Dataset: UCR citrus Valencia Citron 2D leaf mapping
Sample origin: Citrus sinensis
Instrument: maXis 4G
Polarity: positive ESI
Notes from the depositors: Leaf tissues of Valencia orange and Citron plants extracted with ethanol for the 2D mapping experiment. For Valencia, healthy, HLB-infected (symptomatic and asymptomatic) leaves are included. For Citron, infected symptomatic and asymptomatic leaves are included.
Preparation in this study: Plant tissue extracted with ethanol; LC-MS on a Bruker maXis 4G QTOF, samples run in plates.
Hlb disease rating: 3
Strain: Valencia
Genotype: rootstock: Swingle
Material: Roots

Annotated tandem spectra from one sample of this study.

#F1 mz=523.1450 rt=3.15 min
521.196  64
521.168  42
520.202  65
507.989  46
498.490  41
370.120  43
369.115  177 = C17H21O9+
351.107  72 = C17H19O8+
219.171  56
208.068  150
207.064  999 = C11H11O4+
175.039  170 = C10H7O3+
147.042  79 = C9H7O2+
137.061  79
Likely formula C24H26O13 ([M+H]+, ion C24H27O13+).

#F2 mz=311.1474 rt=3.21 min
311.147  546 = precursor
309.209  83
293.137  404 = C16H21O5+
167.106  248 = C10H15O2+
150.100  99
149.095  999 = C10H13O+
145.101  84 = C11H13+
145.050  88
127.037  122 = C6H7O3+
122.099  70
121.100  938 = C9H13+
121.065  71 = C8H9O+
97.027  70 = C5H5O2+
93.069  293 = C7H9+
Composition C16H23O6+; not identified further.

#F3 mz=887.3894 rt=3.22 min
885.279  89
497.146  94
456.197  176
455.184  999
385.130  98
369.159  119
369.122  90
207.060  92 = C9H12NaO4+
191.072  118
177.054  96 = C10H9O3+
167.070  103 = C9H11O3+
152.046  107
145.029  87
137.057  163 = C6H10NaO2+
Likely formula C20H32O10 ([2M+Na]+, ion C40H64NaO20+). This ion alone may not settle the call.

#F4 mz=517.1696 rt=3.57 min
517.164  533
515.226  391
469.149  323 = C25H25O9+
355.115  909 = C20H19O6+
338.111  368
337.109  999 = C13H21O10+
325.109  773 = C12H21O10+
305.078  601 = C19H13O4+
290.056  247
277.083  264 = C18H13O3+
265.081  193
249.094  200 = C10H17O7+
201.054  596 = C12H9O3+
137.060  429 = C8H9O2+
Composition C26H29O11+; not identified further.

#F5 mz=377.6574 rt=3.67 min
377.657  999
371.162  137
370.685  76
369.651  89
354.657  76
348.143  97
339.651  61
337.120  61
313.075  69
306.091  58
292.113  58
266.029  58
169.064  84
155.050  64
Unassigned.

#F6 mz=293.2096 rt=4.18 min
293.211  376 = precursor
276.200  245
275.199  999 = C18H27O2+
275.143  123
257.190  193 = C18H25O+
175.112  178 = C12H15O+
147.115  255 = C11H15+
145.102  170
133.101  125 = C10H13+
119.088  188
107.050  148 = C7H7O+
95.087  143
93.069  255 = C7H9+
81.070  305 = C6H9+
Composition C18H29O3+; not identified further.

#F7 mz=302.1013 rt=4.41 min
302.101  999 = precursor
288.083  30
287.077  216
286.069  18 = C15H12NO5+
273.053  18
272.054  39 = C14H10NO5+
270.070  18
269.066  105
244.062  35
242.077  22
241.072  128
239.058  15
226.048  52 = C13H8NO3+
198.052  20 = C12H8NO2+
Likely formula C16H15NO5 ([M+H]+, ion C16H16NO5+).
Candidates for C16H15NO5 [M+H]+, with the chance of each: Citpressine I, COc1cc(O)c2c(=O)c3ccc(O)c(OC)c3n(C)c2c1 0.15 | grandisine I, COc1cc(O)c2c(=O)c3ccc(OC)c(O)c3n(C)c2c1 0.05 | not listed 0.80

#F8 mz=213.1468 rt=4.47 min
213.145  331 = precursor
195.136  999 = C12H19O2+
177.128  177 = C12H17O+
167.139  130
159.116  393 = C12H15+
149.130  182
143.998  238
133.101  145 = C10H13+
111.080  155 = C7H11O+
107.085  179 = C8H11+
95.049  169 = C6H7O+
93.069  174 = C7H9+
83.085  120 = C6H11+
81.068  344 = C6H9+
Composition C12H21O3+; not identified further.
Candidates for C12H20O3 [M+H]+, with the chance of each: 5-(6-Methyl-6-hydroxyheptyl)furan-2(5H)-one, CC(C)(O)CCCCCC1C=CC(=O)O1 0.18 | not listed 0.82
